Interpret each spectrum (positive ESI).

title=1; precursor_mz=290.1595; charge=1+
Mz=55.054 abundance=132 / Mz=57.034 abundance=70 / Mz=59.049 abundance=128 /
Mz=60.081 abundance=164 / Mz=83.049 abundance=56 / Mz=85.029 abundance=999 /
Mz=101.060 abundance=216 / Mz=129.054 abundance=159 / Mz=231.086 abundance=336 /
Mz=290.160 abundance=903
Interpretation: Lipid CAR 6:1;O2 (C13H23NO6, [M+H]+), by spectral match. The places of the oxygens and of any double bond are not determined. Retention 614 s.
Peaks: 55.054 C4H7+ | 57.034 C3H5O+ | 59.049 C3H7O+ | 60.081 C3H10N+ | 83.049 C5H7O+ | 85.029 C4H5O2+ | 101.060 C5H9O2+ | 129.054 C6H9O3+ | 231.086 C10H15O6+ (C3H9N lost) | 290.160 C13H24NO6+ precursor

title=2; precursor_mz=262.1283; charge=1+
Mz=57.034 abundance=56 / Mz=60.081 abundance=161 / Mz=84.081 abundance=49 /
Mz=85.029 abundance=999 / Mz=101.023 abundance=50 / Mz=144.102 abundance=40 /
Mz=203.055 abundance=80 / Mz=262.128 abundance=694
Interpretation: CAR 4:1;O2, C11H19NO6, [M+H]+ (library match). Retention 648 s.
Peaks: 57.034 C3H5O+ | 60.081 C3H10N+ | 85.029 C4H5O2+ | 101.023 C4H5O3+ | 144.102 C7H14NO2+ | 203.055 C8H11O6+ (C3H9N lost) | 262.128 C11H20NO6+ precursor

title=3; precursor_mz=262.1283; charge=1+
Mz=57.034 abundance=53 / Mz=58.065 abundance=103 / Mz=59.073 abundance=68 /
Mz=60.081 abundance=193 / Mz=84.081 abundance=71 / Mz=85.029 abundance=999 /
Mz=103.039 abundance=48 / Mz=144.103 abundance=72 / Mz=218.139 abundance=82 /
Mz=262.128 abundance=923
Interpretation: [M+H]+ of CAR 4:1;O2, C11H19NO6 (rule-based lipid annotation). Retention 616 s.
Peaks: 57.034 C3H5O+ | 58.065 C3H8N+ | 60.081 C3H10N+ | 84.081 C5H10N+ | 85.029 C4H5O2+ | 103.039 C4H7O3+ | 144.103 C7H14NO2+ | 218.139 C10H20NO4+ (CO2 lost) | 262.128 C11H20NO6+ precursor

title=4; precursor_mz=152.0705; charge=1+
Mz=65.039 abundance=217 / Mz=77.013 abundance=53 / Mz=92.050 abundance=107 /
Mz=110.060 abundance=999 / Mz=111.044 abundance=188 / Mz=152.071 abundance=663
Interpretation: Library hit: Acetaminophen; C8H9NO2; [M+H]+; CC(=O)Nc1ccc(O)cc1. The isomer 2-Acetamidophenol (CC(=O)Nc1ccccc1O) fits about as well. Retention 610 s.
Peaks: 65.039 C5H5+ (C3H5NO2 lost) | 92.050 C6H6N+ (C2H4O2 lost) | 110.060 C6H8NO+ (C2H2O lost) | 111.044 C6H7O2+ (C2H3N lost) | 152.071 C8H10NO2+ precursor

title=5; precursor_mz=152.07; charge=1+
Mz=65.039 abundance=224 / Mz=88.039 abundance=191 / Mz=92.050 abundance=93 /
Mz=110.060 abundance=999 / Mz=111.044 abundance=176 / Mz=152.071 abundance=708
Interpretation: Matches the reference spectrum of Acetaminophen. Formula C8H9NO2, ion [M+H]+, structure CC(=O)Nc1ccc(O)cc1. The spectrum does not separate it from 2-Acetamidophenol (CC(=O)Nc1ccccc1O). Retention 626 s.
Peaks: 65.039 C5H5+ (C3H5NO2 lost) | 92.050 C6H6N+ (C2H4O2 lost) | 110.060 C6H8NO+ (C2H2O lost) | 111.044 C6H7O2+ (C2H3N lost) | 152.071 C8H10NO2+ precursor

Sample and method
Organism or sample type: Homo sapiens
Mass spectrometer: Q Exactive
Study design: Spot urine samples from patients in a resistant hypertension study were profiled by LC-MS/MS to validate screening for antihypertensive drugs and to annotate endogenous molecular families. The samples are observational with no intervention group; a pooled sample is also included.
Extract: chloroform/methanol/water (1:3:1)
Clinical group: resistant hypertension patients
Smoking: NonSmoker
Material: urine
Method: pHILIC, Q Exactive, positive mode MS/MS
Study: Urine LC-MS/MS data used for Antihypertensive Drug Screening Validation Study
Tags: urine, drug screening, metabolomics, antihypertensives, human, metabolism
